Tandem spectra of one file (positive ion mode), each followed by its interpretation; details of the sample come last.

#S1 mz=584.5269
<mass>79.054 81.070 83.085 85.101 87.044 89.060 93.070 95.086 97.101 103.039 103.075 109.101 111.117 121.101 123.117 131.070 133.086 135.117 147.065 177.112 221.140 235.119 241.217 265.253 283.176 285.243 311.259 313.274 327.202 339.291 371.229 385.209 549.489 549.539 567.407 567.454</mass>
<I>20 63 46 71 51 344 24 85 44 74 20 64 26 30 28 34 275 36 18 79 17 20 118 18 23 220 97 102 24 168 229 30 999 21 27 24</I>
C35H70NO5+; most likely C35H66O5 as [M+NH4]+. No structure assigned. Eluted at 8.4 min. CE 35.

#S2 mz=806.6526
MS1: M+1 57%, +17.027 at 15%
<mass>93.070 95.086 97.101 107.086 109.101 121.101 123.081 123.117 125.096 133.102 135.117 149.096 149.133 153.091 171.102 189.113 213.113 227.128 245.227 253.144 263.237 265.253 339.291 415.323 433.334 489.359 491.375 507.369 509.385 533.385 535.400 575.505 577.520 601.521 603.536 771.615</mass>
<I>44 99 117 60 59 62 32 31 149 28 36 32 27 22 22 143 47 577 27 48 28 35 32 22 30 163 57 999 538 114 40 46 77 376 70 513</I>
Tentative composition C48H88NO8+. Eluted at 8.7 min. CE 35.

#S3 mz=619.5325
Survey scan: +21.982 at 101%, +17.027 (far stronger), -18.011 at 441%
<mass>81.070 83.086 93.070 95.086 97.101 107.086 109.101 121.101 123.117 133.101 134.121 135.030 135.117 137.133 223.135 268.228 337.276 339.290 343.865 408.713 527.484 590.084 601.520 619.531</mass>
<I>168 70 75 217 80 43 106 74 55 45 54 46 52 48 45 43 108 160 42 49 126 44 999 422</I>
Peaks explained: 601.520 C39H69O4+, 527.484 C36H63O2+, 339.290 C21H39O3+, 109.101 C8H13+, 95.086 C7H11+, 81.070 C6H9+. Composition C39H71O5+; not identified further. Eluted at 8.6 min. CE 35.

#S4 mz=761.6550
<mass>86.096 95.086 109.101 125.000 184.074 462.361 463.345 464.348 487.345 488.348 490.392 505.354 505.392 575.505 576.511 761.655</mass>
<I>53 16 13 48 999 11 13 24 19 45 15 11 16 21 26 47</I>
Fragment formulas: 184.074 C5H15NO4P+, 125.000 C2H6O4P+, 86.096 C5H12N+. [M+H]+ of SM 38:0;O2, C43H89N2O6P (rule-based lipid annotation). Eluted at 8.6 min. CE 35.

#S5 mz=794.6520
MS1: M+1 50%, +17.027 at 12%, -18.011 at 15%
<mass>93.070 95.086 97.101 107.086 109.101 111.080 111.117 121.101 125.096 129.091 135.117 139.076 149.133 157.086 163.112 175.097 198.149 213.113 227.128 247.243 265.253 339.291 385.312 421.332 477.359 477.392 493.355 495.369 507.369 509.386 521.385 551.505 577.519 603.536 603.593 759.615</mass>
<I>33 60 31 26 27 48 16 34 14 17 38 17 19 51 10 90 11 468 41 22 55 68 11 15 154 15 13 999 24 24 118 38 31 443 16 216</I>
C47H88NO8+; most likely C47H84O8 as [M+NH4]+. No structure assigned. Eluted at 9.0 min. CE 35.

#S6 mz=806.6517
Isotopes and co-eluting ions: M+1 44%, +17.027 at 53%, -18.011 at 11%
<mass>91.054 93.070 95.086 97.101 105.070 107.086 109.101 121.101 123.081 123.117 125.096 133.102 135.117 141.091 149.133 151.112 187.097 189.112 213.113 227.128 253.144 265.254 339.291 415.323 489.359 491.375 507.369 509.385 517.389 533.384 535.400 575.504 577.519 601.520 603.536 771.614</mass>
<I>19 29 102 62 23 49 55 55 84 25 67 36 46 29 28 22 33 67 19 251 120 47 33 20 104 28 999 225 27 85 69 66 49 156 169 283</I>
Tentative composition C48H88NO8+. Eluted at 8.8 min. CE 35.

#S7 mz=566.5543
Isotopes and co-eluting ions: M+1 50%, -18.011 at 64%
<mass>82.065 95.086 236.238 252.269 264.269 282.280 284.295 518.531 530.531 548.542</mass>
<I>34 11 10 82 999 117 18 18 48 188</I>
Lipid: Cer 18:1;O2/18:0 (C36H71NO3, [M+H]+). Eluted at 8.5 min. CE 35.

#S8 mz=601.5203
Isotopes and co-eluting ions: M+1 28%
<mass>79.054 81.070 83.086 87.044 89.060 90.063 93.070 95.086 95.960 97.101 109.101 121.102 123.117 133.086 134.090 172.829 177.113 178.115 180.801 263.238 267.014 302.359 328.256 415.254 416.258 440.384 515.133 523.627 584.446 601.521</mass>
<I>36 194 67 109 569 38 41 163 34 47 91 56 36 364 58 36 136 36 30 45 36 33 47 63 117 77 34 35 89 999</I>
Composition C39H69O4+; not identified further. Another ion of the same compound would help confirm this. Eluted at 8.6 min. CE 35.

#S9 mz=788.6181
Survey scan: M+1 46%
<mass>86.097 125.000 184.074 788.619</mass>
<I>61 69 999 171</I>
Lipid PC 36:1 (C44H86NO8P, [M+H]+); chains and positions are not fixed. Eluted at 8.3 min. CE 35.

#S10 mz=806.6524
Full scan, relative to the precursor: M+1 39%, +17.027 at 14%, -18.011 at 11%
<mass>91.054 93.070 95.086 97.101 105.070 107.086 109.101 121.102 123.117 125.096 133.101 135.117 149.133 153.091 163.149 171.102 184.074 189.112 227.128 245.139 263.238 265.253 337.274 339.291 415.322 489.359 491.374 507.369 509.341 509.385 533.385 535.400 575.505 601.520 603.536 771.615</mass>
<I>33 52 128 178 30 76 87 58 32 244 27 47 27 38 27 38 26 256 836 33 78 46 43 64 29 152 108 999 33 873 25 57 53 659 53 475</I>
Peaks explained: 509.385 C30H53O6+, 507.369 C30H51O6+, 227.128 C12H19O4+. Tentative composition C48H88NO8+. Eluted at 8.6 min. CE 35.

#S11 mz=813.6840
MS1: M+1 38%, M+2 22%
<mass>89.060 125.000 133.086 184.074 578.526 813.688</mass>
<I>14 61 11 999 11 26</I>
Lipid: SM 42:2;O2 (C47H93N2O6P, [M+H]+). Eluted at 8.9 min. CE 35.

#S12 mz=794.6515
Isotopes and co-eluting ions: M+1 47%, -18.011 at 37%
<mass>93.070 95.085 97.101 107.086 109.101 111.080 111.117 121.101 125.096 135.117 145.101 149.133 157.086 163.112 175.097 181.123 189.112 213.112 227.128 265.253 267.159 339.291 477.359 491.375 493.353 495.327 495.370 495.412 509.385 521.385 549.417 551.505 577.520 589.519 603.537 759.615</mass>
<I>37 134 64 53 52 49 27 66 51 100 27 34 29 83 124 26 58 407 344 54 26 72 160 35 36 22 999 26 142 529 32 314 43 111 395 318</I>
C47H88NO8+; most likely C47H84O8 as [M+NH4]+. No structure assigned. Likely class: Glycerolipids. Eluted at 8.9 min. CE 35.

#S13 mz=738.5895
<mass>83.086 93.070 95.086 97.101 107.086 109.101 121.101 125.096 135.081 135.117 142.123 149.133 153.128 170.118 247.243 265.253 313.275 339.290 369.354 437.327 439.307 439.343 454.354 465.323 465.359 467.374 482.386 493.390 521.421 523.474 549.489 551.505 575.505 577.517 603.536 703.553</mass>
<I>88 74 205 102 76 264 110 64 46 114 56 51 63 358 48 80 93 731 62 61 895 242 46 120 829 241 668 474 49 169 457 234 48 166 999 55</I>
Composition C43H80NO8+; not identified further. Likely class: Glycerolipids. Eluted at 8.7 min. CE 35.

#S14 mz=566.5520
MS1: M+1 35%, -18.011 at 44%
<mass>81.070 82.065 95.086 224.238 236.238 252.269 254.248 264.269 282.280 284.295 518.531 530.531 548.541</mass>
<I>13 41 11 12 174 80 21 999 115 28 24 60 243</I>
Fragment formulas: 548.541 C36H70NO2+, 282.280 C18H36NO+, 264.269 C18H34N+, 236.238 C16H30N+. Cer 18:1;O2/18:0, C36H71NO3, [M+H]+; ceramide by its class-specific fragments. Eluted at 8.7 min. CE 35.

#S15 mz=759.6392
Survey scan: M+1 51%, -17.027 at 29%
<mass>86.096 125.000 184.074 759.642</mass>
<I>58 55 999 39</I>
C43H88N2O6P+; most likely C43H87N2O6P as [M+H]+. No structure assigned. Likely class: Sphingolipids. Eluted at 8.4 min. CE 35.

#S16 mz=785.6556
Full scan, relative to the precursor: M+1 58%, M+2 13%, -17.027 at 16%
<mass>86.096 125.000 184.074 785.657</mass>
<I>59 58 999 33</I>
Assigned ions: 184.074 C5H15NO4P+, 125.000 C2H6O4P+, 86.096 C5H12N+. Lipid SM 40:2;O2 (C45H89N2O6P, [M+H]+); chains and positions are not fixed. Eluted at 8.3 min. CE 35.

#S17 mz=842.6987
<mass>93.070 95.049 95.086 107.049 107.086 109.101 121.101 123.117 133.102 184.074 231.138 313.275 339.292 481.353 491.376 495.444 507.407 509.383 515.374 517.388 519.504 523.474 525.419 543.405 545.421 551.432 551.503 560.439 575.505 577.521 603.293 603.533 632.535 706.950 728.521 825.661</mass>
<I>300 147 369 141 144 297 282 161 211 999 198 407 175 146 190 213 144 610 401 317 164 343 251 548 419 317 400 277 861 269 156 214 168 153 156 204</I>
Level 4: C49H97NO7P+. Eluted at 9.0 min. CE 35.

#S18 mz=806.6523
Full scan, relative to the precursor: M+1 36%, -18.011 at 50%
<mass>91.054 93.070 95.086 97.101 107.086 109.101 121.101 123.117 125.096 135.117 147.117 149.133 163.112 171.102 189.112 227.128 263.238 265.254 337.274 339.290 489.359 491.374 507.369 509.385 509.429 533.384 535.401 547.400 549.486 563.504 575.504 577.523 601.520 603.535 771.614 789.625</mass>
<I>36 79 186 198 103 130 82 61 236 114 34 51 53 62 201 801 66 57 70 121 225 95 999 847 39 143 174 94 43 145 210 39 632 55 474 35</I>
Peaks explained: 771.614 C48H83O7+, 601.520 C39H69O4+, 509.385 C30H53O6+, 507.369 C30H51O6+, 227.128 C12H19O4+, 125.096 C8H13O+. Tentative composition C48H88NO8+. Eluted at 8.5 min. CE 35.

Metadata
Source: Homo sapiens
Acquired on: Obitrap ID-X Tribrid
Run details: time: 2-10 days (fresh, pre-placement); decomposition stage: Fresh; material: tibial bone; method: reversed-phase C18, positive ESI, lipidomics; clinical group: deceased body donor
Dataset: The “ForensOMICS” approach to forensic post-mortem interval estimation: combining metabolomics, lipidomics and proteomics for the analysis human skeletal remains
